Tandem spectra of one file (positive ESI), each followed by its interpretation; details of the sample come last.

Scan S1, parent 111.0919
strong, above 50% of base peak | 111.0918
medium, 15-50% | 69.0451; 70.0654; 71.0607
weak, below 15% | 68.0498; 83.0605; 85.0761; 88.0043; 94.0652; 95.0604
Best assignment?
Ion formula C6H11N2+; adduct and structure open. Retention 7.9 min.
Peaks: m/z 68.0498 C4H6N+ loss of C2H5N; m/z 69.0451 C3H5N2+ loss of C3H6; m/z 70.0654 C4H8N+ loss of C2H3N; m/z 71.0607 C3H7N2+ loss of C3H4; m/z 83.0605 C4H7N2+ loss of C2H4; m/z 85.0761 C4H9N2+ loss of C2H2; m/z 94.0652 C6H8N+ loss of NH3; m/z 95.0604 C5H7N2+ loss of CH4; m/z 111.0918 C6H11N2+ precursor

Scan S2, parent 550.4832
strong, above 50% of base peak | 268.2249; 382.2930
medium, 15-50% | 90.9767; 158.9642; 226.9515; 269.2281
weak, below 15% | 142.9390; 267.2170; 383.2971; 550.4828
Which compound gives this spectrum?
Not annotated. Retention 8.3 min.

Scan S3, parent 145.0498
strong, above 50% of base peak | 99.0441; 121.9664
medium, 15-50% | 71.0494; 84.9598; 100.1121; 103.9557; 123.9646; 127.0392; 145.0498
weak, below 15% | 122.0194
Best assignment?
Ion formula C6H9O4+; adduct and structure open. Retention 9.0 min.
Peaks: m/z 71.0494 C4H7O+ loss of C2H2O3; m/z 99.0441 C5H7O2+ loss of CH2O2; m/z 127.0392 C6H7O3+ loss of H2O; m/z 145.0498 C6H9O4+ precursor

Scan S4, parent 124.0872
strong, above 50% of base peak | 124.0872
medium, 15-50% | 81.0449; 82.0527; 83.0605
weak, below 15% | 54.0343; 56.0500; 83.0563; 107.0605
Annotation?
Ion formula C6H10N3+; adduct and structure open. Retention 8.1 min.
Peaks: m/z 54.0343 C3H4N+ loss of C3H6N2; m/z 56.0500 C3H6N+ loss of C3H4N2; m/z 81.0449 C4H5N2+ loss of C2H5N; m/z 83.0605 C4H7N2+ loss of C2H3N; m/z 107.0605 C6H7N2+ loss of NH3; m/z 124.0872 C6H10N3+ precursor

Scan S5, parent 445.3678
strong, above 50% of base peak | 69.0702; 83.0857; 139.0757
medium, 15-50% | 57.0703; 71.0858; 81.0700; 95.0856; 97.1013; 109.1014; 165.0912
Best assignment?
Ion formula C29H49O3+; adduct and structure open. Retention 8.1 min.
Peaks: m/z 57.0703 C4H9+; m/z 69.0702 C5H9+; m/z 71.0858 C5H11+; m/z 81.0700 C6H9+; m/z 83.0857 C6H11+; m/z 95.0856 C7H11+; m/z 97.1013 C7H13+; m/z 109.1014 C8H13+; m/z 139.0757 C8H11O2+; m/z 165.0912 C10H13O2+

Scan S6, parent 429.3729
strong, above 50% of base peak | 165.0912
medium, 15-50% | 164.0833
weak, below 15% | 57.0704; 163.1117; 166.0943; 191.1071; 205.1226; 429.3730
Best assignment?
Ion formula C29H49O2+; adduct and structure open. Class: Prenol lipids. Retention 8.1 min.
Structure candidates for C29H48O2 [M+H]+, most likely first: Cc1c(C)c2c(c(C)c1O)CCC(C)(C=CCC(C)CCCC(C)CCCC(C)C)O2 (0.26); other (0.74)
Peaks: m/z 57.0704 C4H9+; m/z 163.1117 C11H15O+; m/z 164.0833 C10H12O2+•; m/z 165.0912 C10H13O2+; m/z 191.1071 C12H15O2+; m/z 205.1226 C13H17O2+; m/z 429.3730 C29H49O2+ precursor

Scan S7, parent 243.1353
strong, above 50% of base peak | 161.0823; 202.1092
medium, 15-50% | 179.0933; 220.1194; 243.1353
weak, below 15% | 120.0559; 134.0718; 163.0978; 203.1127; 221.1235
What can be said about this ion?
Ion formula C12H15N6+; adduct and structure open. Another ion of the same compound would help confirm this. Retention 7.9 min.
Peaks: m/z 120.0559 C6H6N3+; m/z 134.0718 C7H8N3+; m/z 161.0823 C8H9N4+ loss of C4H6N2; m/z 163.0978 C8H11N4+ loss of C4H4N2; m/z 202.1092 C10H12N5+ loss of C2H3N; m/z 243.1353 C12H15N6+ precursor

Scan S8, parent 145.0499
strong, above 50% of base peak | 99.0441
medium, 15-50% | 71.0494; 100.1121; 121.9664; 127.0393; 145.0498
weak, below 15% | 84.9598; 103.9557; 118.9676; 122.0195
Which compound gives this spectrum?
Ion formula C6H9O4+; adduct and structure open. Retention 9.2 min.
Peaks: m/z 71.0494 C4H7O+ loss of C2H2O3; m/z 99.0441 C5H7O2+ loss of CH2O2; m/z 127.0393 C6H7O3+ loss of H2O; m/z 145.0498 C6H9O4+ precursor

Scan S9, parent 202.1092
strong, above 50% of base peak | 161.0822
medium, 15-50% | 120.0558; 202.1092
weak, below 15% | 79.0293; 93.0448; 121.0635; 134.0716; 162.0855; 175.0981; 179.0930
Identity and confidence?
Ion formula C10H12N5+; adduct and structure open. Retention 7.9 min.
Peaks: m/z 79.0293 C4H3N2+; m/z 93.0448 C5H5N2+; m/z 120.0558 C6H6N3+ loss of C4H6N2; m/z 134.0716 C7H8N3+ loss of C3H4N2; m/z 161.0822 C8H9N4+ loss of C2H3N; m/z 175.0981 C9H11N4+ loss of HCN; m/z 202.1092 C10H12N5+ precursor

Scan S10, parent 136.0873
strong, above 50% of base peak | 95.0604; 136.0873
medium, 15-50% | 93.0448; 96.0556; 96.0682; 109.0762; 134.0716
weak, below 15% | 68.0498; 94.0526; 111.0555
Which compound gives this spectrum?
Ion formula C7H10N3+; adduct and structure open. Retention 7.6 min.
Peaks: m/z 68.0498 C4H6N+ loss of C3H4N2; m/z 93.0448 C5H5N2+ loss of C2H5N; m/z 94.0526 C5H6N2+•; m/z 95.0604 C5H7N2+ loss of C2H3N; m/z 96.0556 C4H6N3+ loss of C3H4; m/z 109.0762 C6H9N2+ loss of HCN; m/z 136.0873 C7H10N3+ precursor

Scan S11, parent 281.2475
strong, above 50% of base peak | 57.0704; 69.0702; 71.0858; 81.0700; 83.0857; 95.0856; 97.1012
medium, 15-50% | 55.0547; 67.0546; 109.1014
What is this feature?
Ion formula C18H33O2+; adduct and structure open. Class: Fatty Acyls. Retention 7.6 min.
Peaks: m/z 55.0547 C4H7+; m/z 57.0704 C4H9+; m/z 67.0546 C5H7+; m/z 69.0702 C5H9+; m/z 71.0858 C5H11+; m/z 81.0700 C6H9+; m/z 83.0857 C6H11+; m/z 95.0856 C7H11+; m/z 97.1012 C7H13+; m/z 109.1014 C8H13+

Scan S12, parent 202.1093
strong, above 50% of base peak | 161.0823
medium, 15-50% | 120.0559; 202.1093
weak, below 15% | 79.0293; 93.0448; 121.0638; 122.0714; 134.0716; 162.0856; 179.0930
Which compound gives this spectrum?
Ion formula C10H12N5+; adduct and structure open. Retention 8.1 min.
Peaks: m/z 79.0293 C4H3N2+; m/z 93.0448 C5H5N2+; m/z 120.0559 C6H6N3+ loss of C4H6N2; m/z 122.0714 C6H8N3+ loss of C4H4N2; m/z 134.0716 C7H8N3+ loss of C3H4N2; m/z 161.0823 C8H9N4+ loss of C2H3N; m/z 202.1093 C10H12N5+ precursor

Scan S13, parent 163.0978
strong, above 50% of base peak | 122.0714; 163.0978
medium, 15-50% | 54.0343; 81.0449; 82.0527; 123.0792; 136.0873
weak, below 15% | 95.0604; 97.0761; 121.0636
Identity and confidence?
Ion formula C8H11N4+; adduct and structure open. Retention 7.6 min.
Peaks: m/z 54.0343 C3H4N+; m/z 81.0449 C4H5N2+ loss of C4H6N2; m/z 95.0604 C5H7N2+ loss of C3H4N2; m/z 97.0761 C5H9N2+ loss of C3H2N2; m/z 121.0636 C6H7N3+•; m/z 122.0714 C6H8N3+ loss of C2H3N; m/z 123.0792 C6H9N3+•; m/z 136.0873 C7H10N3+ loss of HCN; m/z 163.0978 C8H11N4+ precursor

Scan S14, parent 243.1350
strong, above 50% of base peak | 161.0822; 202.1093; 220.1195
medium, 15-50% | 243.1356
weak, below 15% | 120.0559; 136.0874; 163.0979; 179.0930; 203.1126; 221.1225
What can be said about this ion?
Ion formula C12H15N6+; adduct and structure open. Another ion of the same compound would help confirm this. Retention 8.1 min.
Peaks: m/z 120.0559 C6H6N3+; m/z 136.0874 C7H10N3+; m/z 161.0822 C8H9N4+ loss of C4H6N2; m/z 163.0979 C8H11N4+ loss of C4H4N2; m/z 202.1093 C10H12N5+ loss of C2H3N; m/z 243.1356 C12H15N6+ precursor

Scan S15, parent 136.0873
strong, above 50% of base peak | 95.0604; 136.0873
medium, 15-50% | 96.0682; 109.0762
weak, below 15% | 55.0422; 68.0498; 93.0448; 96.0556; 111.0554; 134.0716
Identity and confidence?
Ion formula C7H10N3+; adduct and structure open. Retention 8.2 min.
Peaks: m/z 68.0498 C4H6N+ loss of C3H4N2; m/z 93.0448 C5H5N2+ loss of C2H5N; m/z 95.0604 C5H7N2+ loss of C2H3N; m/z 96.0556 C4H6N3+ loss of C3H4; m/z 109.0762 C6H9N2+ loss of HCN; m/z 136.0873 C7H10N3+ precursor

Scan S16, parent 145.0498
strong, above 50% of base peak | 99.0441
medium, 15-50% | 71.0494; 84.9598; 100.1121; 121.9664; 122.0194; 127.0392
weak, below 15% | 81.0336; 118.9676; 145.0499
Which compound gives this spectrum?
Ion formula C6H9O4+; adduct and structure open. Retention 9.9 min.
Peaks: m/z 71.0494 C4H7O+ loss of C2H2O3; m/z 81.0336 C5H5O+ loss of CH2O2 + H2O; m/z 99.0441 C5H7O2+ loss of CH2O2; m/z 127.0392 C6H7O3+ loss of H2O; m/z 145.0499 C6H9O4+ precursor

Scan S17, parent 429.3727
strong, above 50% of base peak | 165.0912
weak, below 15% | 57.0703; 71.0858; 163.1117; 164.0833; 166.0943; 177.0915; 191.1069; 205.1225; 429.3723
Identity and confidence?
Ion formula C29H49O2+; adduct and structure open. Class: Prenol lipids. Retention 7.8 min.
Structure candidates for C29H48O2 [M+H]+, most likely first: Cc1c(C)c2c(c(C)c1O)CCC(C)(C=CCC(C)CCCC(C)CCCC(C)C)O2 (0.26); other (0.74)
Peaks: m/z 57.0703 C4H9+; m/z 71.0858 C5H11+; m/z 163.1117 C11H15O+; m/z 164.0833 C10H12O2+•; m/z 165.0912 C10H13O2+; m/z 177.0915 C11H13O2+; m/z 191.1069 C12H15O2+; m/z 205.1225 C13H17O2+; m/z 429.3723 C29H49O2+ precursor

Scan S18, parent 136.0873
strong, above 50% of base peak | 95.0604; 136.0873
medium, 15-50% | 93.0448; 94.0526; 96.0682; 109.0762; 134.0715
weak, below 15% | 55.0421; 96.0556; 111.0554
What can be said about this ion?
Ion formula C7H10N3+; adduct and structure open. Retention 7.8 min.
Peaks: m/z 93.0448 C5H5N2+ loss of C2H5N; m/z 94.0526 C5H6N2+•; m/z 95.0604 C5H7N2+ loss of C2H3N; m/z 96.0556 C4H6N3+ loss of C3H4; m/z 109.0762 C6H9N2+ loss of HCN; m/z 136.0873 C7H10N3+ precursor

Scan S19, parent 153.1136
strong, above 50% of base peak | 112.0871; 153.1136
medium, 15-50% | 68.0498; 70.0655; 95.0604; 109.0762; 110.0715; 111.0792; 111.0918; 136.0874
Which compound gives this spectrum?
Ion formula C7H13N4+; adduct and structure open. Retention 7.7 min.
Peaks: m/z 68.0498 C4H6N+ loss of C3H7N3; m/z 70.0655 C4H8N+ loss of C3H5N3; m/z 95.0604 C5H7N2+ loss of C2H6N2; m/z 109.0762 C6H9N2+ loss of CH4N2; m/z 110.0715 C5H8N3+ loss of C2H5N; m/z 111.0918 C6H11N2+ loss of CH2N2; m/z 112.0871 C5H10N3+ loss of C2H3N; m/z 136.0874 C7H10N3+ loss of NH3; m/z 153.1136 C7H13N4+ precursor

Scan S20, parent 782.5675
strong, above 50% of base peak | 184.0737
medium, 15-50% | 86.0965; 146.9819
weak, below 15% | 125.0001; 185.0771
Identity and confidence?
Ion formula C42H82NNaO8P+; adduct and structure open. Retention 8.3 min.
Peaks: m/z 86.0965 C5H12N+; m/z 146.9819 C2H5NaO4P+

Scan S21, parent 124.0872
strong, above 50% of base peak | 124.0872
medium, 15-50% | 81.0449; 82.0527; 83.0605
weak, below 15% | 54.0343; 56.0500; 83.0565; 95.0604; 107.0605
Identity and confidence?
Ion formula C6H10N3+; adduct and structure open. Retention 7.8 min.
Peaks: m/z 54.0343 C3H4N+ loss of C3H6N2; m/z 56.0500 C3H6N+ loss of C3H4N2; m/z 81.0449 C4H5N2+ loss of C2H5N; m/z 83.0605 C4H7N2+ loss of C2H3N; m/z 95.0604 C5H7N2+ loss of CH3N; m/z 107.0605 C6H7N2+ loss of NH3; m/z 124.0872 C6H10N3+ precursor

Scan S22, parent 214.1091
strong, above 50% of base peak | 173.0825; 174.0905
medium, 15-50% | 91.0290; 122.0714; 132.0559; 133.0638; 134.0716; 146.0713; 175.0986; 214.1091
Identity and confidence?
Ion formula C11H12N5+; adduct and structure open. Retention 7.8 min.
Peaks: m/z 91.0290 C5H3N2+; m/z 122.0714 C6H8N3+ loss of C5H4N2; m/z 132.0559 C7H6N3+ loss of C4H6N2; m/z 133.0638 C7H7N3+•; m/z 134.0716 C7H8N3+ loss of C4H4N2; m/z 146.0713 C8H8N3+ loss of C3H4N2; m/z 173.0825 C9H9N4+ loss of C2H3N; m/z 174.0905 C9H10N4+•; m/z 175.0986 C9H11N4+ loss of C2HN; m/z 214.1091 C11H12N5+ precursor

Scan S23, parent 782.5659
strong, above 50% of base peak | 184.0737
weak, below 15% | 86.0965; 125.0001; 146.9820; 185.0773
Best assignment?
Ion formula C42H82NNaO8P+; adduct and structure open. Class: Glycerophospholipids. Retention 7.9 min.
Peaks: m/z 86.0965 C5H12N+; m/z 146.9820 C2H5NaO4P+

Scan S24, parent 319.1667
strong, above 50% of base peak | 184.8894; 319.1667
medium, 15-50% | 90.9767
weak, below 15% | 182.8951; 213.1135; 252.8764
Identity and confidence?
Unknown. Retention 8.3 min.

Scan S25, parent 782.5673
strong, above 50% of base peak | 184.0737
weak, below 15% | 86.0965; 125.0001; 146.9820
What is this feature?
Ion formula C42H82NNaO8P+; adduct and structure open. Class: Glycerophospholipids. Retention 8.1 min.
Peaks: m/z 86.0965 C5H12N+; m/z 146.9820 C2H5NaO4P+

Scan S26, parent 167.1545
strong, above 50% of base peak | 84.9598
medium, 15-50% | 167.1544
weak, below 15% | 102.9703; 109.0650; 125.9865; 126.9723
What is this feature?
No annotation. Retention 9.7 min.

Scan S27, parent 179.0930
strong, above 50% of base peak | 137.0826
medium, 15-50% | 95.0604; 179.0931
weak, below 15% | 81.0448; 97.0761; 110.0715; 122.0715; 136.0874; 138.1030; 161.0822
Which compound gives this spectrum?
Ion formula C8H11N4O+; adduct and structure open. Retention 7.6 min.
Peaks: m/z 81.0448 C4H5N2+ loss of C4H6N2O; m/z 95.0604 C5H7N2+ loss of C3H4N2O; m/z 97.0761 C5H9N2+ loss of C3H2N2O; m/z 110.0715 C5H8N3+ loss of C3H3NO; m/z 122.0715 C6H8N3+ loss of C2H3NO; m/z 136.0874 C7H10N3+ loss of HNCO; m/z 137.0826 C6H9N4+ loss of C2H2O; m/z 161.0822 C8H9N4+ loss of H2O; m/z 179.0931 C8H11N4O+ precursor

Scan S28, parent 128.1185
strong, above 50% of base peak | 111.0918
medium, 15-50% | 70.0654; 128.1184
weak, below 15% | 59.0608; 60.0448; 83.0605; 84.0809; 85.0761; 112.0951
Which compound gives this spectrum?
Ion formula C6H14N3+; adduct and structure open. Retention 7.9 min.
Structure candidates for C6H13N3 [M+H]+, most likely first: 2-(2-methyl-4,5-dihydroimidazol-1-yl)ethanamine, CC1=NCCN1CCN (0.10); other (0.90)
Peaks: m/z 59.0608 C2H7N2+ loss of C4H7N; m/z 70.0654 C4H8N+ loss of C2H6N2; m/z 83.0605 C4H7N2+ loss of C2H7N; m/z 84.0809 C5H10N+ loss of CH4N2; m/z 85.0761 C4H9N2+ loss of C2H5N; m/z 111.0918 C6H11N2+ loss of NH3; m/z 128.1184 C6H14N3+ precursor

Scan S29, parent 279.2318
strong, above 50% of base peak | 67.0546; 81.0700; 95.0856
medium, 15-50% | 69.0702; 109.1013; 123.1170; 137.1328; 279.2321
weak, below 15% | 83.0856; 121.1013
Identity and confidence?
Ion formula C18H31O2+; adduct and structure open. Retention 7.7 min.
Peaks: m/z 67.0546 C5H7+; m/z 69.0702 C5H9+; m/z 81.0700 C6H9+; m/z 83.0856 C6H11+; m/z 95.0856 C7H11+; m/z 109.1013 C8H13+; m/z 121.1013 C9H13+; m/z 123.1170 C9H15+; m/z 137.1328 C10H17+; m/z 279.2321 C18H31O2+ precursor

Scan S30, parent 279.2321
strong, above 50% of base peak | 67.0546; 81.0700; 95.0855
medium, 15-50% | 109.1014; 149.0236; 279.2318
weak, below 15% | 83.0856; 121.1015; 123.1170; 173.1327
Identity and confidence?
Ion formula C18H31O2+; adduct and structure open. Class: Fatty Acyls. Retention 7.9 min.
Peaks: m/z 67.0546 C5H7+; m/z 81.0700 C6H9+; m/z 83.0856 C6H11+; m/z 95.0855 C7H11+; m/z 109.1014 C8H13+; m/z 121.1015 C9H13+; m/z 123.1170 C9H15+; m/z 279.2318 C18H31O2+ precursor

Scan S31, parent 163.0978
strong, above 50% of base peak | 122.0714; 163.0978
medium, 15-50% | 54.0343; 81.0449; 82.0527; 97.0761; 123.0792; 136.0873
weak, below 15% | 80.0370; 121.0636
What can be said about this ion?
Ion formula C8H11N4+; adduct and structure open. Retention 8.0 min.
Peaks: m/z 54.0343 C3H4N+; m/z 80.0370 C4H4N2+•; m/z 81.0449 C4H5N2+ loss of C4H6N2; m/z 97.0761 C5H9N2+ loss of C3H2N2; m/z 121.0636 C6H7N3+•; m/z 122.0714 C6H8N3+ loss of C2H3N; m/z 123.0792 C6H9N3+•; m/z 136.0873 C7H10N3+ loss of HCN; m/z 163.0978 C8H11N4+ precursor

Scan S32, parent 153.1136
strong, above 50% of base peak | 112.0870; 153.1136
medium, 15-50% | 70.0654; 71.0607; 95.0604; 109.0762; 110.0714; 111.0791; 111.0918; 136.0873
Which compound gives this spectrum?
Ion formula C7H13N4+; adduct and structure open. Retention 8.0 min.
Peaks: m/z 70.0654 C4H8N+ loss of C3H5N3; m/z 71.0607 C3H7N2+ loss of C4H6N2; m/z 95.0604 C5H7N2+ loss of C2H6N2; m/z 109.0762 C6H9N2+ loss of CH4N2; m/z 110.0714 C5H8N3+ loss of C2H5N; m/z 111.0918 C6H11N2+ loss of CH2N2; m/z 112.0870 C5H10N3+ loss of C2H3N; m/z 136.0873 C7H10N3+ loss of NH3; m/z 153.1136 C7H13N4+ precursor

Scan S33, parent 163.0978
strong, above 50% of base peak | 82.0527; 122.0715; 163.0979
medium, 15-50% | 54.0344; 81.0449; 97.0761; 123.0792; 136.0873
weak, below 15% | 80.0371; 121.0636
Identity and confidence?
Ion formula C8H11N4+; adduct and structure open. Retention 8.1 min.
Peaks: m/z 54.0344 C3H4N+; m/z 80.0371 C4H4N2+•; m/z 81.0449 C4H5N2+ loss of C4H6N2; m/z 97.0761 C5H9N2+ loss of C3H2N2; m/z 121.0636 C6H7N3+•; m/z 122.0715 C6H8N3+ loss of C2H3N; m/z 123.0792 C6H9N3+•; m/z 136.0873 C7H10N3+ loss of HCN; m/z 163.0979 C8H11N4+ precursor

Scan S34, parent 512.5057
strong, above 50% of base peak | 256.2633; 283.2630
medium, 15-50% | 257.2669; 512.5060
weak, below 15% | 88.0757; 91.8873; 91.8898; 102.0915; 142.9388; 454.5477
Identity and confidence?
Ion formula C32H66NO3+; adduct and structure open. Retention 8.2 min.
Peaks: m/z 88.0757 C4H10NO+; m/z 102.0915 C5H12NO+; m/z 256.2633 C16H34NO+; m/z 283.2630 C18H35O2+; m/z 512.5060 C32H66NO3+ precursor

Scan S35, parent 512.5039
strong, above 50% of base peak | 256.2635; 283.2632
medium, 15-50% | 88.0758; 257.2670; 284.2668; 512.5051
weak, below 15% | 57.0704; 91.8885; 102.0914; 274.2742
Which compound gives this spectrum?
Ion formula C32H66NO3+; adduct and structure open. Retention 7.8 min.
Peaks: m/z 57.0704 C4H9+; m/z 88.0758 C4H10NO+; m/z 102.0914 C5H12NO+; m/z 256.2635 C16H34NO+; m/z 274.2742 C16H36NO2+; m/z 283.2632 C18H35O2+; m/z 512.5051 C32H66NO3+ precursor

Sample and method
Organism: Homo sapiens
Mass spectrometer: Q Exactive
Study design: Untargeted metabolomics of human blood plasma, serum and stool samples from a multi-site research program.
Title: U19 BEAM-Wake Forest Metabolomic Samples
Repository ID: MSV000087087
